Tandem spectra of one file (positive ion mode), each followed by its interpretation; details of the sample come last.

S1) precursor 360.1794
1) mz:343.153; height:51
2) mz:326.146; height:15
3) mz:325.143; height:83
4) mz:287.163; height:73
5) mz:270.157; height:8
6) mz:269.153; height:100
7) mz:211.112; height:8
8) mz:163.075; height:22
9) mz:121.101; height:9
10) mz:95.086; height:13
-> Likely formula C20H22O5 ([M+NH4]+, ion C20H26NO5+). Estimated probability 0.97. Retention time: 538 s.
Peak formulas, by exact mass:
  95.086: C7H11+
  121.101: C9H13+
  163.075: C10H11O2+ loss of C10H15NO3
  211.112: C15H15O+ loss of C5H11NO4
  269.153: C18H21O2+ loss of C2H5NO3
  287.163: C18H23O3+ loss of C2H3NO2
  325.143: C20H21O4+ loss of H2O + NH3
  343.153: C20H23O5+ loss of NH3

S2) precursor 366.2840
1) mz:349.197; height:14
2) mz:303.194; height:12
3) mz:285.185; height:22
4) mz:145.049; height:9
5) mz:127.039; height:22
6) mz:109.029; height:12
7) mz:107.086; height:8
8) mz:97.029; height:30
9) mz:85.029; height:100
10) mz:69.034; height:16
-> Likely formula C18H36O6 ([M+NH4]+, ion C18H40NO6+). Estimated probability 0.98. Retention time: 536 s.
Peak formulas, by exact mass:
  69.034: C4H5O+
  85.029: C4H5O2+
  97.029: C5H5O2+
  107.086: C8H11+
  109.029: C6H5O2+
  127.039: C6H7O3+
  145.049: C6H9O4+
Chance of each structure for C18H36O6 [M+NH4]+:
  0.25 Lauryl glucoside, CCCCCCCCCCCCOC1OC(CO)C(O)C(O)C1O
  0.75 something else

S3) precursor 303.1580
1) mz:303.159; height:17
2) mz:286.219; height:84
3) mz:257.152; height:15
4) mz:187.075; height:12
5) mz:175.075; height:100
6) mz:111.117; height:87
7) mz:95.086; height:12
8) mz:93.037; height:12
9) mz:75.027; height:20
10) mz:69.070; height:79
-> Ion formula C18H23O4+; adduct and structure open. Estimated probability 0.94. Retention time: 528 s.
Peak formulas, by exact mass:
  69.070: C5H9+
  95.086: C7H11+
  111.117: C8H15+ loss of C10H8O4
  175.075: C11H11O2+ loss of C7H12O2
  187.075: C12H11O2+ loss of C6H12O2
  303.159: C18H23O4+ precursor

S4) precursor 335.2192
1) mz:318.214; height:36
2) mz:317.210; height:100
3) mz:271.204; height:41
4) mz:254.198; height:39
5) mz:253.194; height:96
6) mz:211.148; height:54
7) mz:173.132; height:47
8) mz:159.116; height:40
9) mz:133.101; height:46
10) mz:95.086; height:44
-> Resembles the [M+H-H2O]+ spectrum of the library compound (C=C1C(O)C(OC(=O)c2ccccc2)C2C(C)(C(=O)O)CCCC2(C)C1CCC(C)=CCO, m/z 439.2479); the precursor differs by -C7H4O. That gives C20H31O4+. Treat the relationship as a lead only. Retention time: 569 s.
Peak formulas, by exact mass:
  95.086: C7H11+
  133.101: C10H13+
  159.116: C12H15+ loss of C8H16O4
  173.132: C13H17+ loss of C7H14O4
  253.194: C19H25+ loss of CH6O4
  271.204: C19H27O+ loss of CH2O2 + H2O
  317.210: C20H29O3+ loss of H2O

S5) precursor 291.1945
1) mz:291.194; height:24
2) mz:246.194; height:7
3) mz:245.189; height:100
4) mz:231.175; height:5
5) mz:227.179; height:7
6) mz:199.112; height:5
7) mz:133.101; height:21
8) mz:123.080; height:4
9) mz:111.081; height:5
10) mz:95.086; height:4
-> Ion formula C18H27O3+; adduct and structure open. Estimated probability 1.00. Retention time: 563 s.
Peak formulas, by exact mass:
  95.086: C7H11+ loss of C11H16O3
  111.081: C7H11O+ loss of C11H16O2
  123.080: C8H11O+ loss of C10H16O2
  133.101: C10H13+ loss of C8H14O3
  227.179: C17H23+ loss of CH2O2 + H2O
  231.175: C16H23O+ loss of C2H4O2
  245.189: C17H25O+ loss of CH2O2
  291.194: C18H27O3+ precursor

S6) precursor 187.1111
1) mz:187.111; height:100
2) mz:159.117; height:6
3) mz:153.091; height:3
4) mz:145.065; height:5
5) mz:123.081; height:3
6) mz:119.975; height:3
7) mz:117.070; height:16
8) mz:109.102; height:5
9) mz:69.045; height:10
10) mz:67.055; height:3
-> Ion formula C13H15O+; adduct and structure open. Possibly formed in the source. Estimated probability 0.97. Retention time: 581 s.
Peak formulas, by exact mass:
  67.055: C5H7+ loss of C8H8O
  117.070: C9H9+ loss of C4H6O
  123.081: C8H11O+ loss of C5H4
  145.065: C10H9O+ loss of C3H6
  159.117: C12H15+ loss of CO
  187.111: C13H15O+ precursor

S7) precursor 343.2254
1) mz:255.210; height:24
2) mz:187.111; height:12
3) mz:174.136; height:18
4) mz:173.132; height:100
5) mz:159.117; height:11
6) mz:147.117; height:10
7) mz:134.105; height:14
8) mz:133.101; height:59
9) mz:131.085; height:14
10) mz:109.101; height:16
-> Likely formula C22H30O3 ([M+H]+, ion C22H31O3+). Estimated probability 0.96. Retention time: 616 s.
Peak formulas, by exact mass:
  109.101: C8H13+
  131.085: C10H11+
  133.101: C10H13+
  147.117: C11H15+ loss of C11H16O3
  159.117: C12H15+ loss of C10H16O3
  173.132: C13H17+ loss of C9H14O3
  187.111: C13H15O+ loss of C9H16O2
  255.210: C19H27+ loss of C3H4O3
Chance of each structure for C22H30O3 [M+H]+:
  0.09 CC(=O)OC(=O)C1(C)CCCC2(C)c3ccc(C(C)C)cc3CCC12 (in silico)
  0.08 CC(=O)c1cc2c(cc1C(C)C)C1(C)CCCC(C)(C(=O)O)C1CC2
  0.08 COC(=O)C1(C)CCCC2(C)c3cc(C=O)c(C(C)C)cc3CCC12
  0.75 something else

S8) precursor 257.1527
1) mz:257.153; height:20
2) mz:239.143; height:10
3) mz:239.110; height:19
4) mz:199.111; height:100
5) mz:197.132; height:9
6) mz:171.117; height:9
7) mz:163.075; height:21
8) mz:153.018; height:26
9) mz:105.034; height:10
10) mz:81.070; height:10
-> Ion formula C17H21O2+; adduct and structure open. Estimated probability 0.99. Retention time: 545 s.
Peak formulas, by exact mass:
  81.070: C6H9+ loss of C11H12O2
  105.034: C7H5O+ loss of C10H16O
  163.075: C10H11O2+ loss of C7H10
  171.117: C13H15+ loss of C4H6O2
  197.132: C15H17+ loss of C2H4O2
  199.111: C14H15O+ loss of C3H6O
  239.143: C17H19O+ loss of H2O
  257.153: C17H21O2+ precursor

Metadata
Organisms in the study include: Bacteria, Fungi
Mass spectrometer: Q Exactive Plus
Setting: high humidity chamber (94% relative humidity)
Material: building material coupon swab
Study: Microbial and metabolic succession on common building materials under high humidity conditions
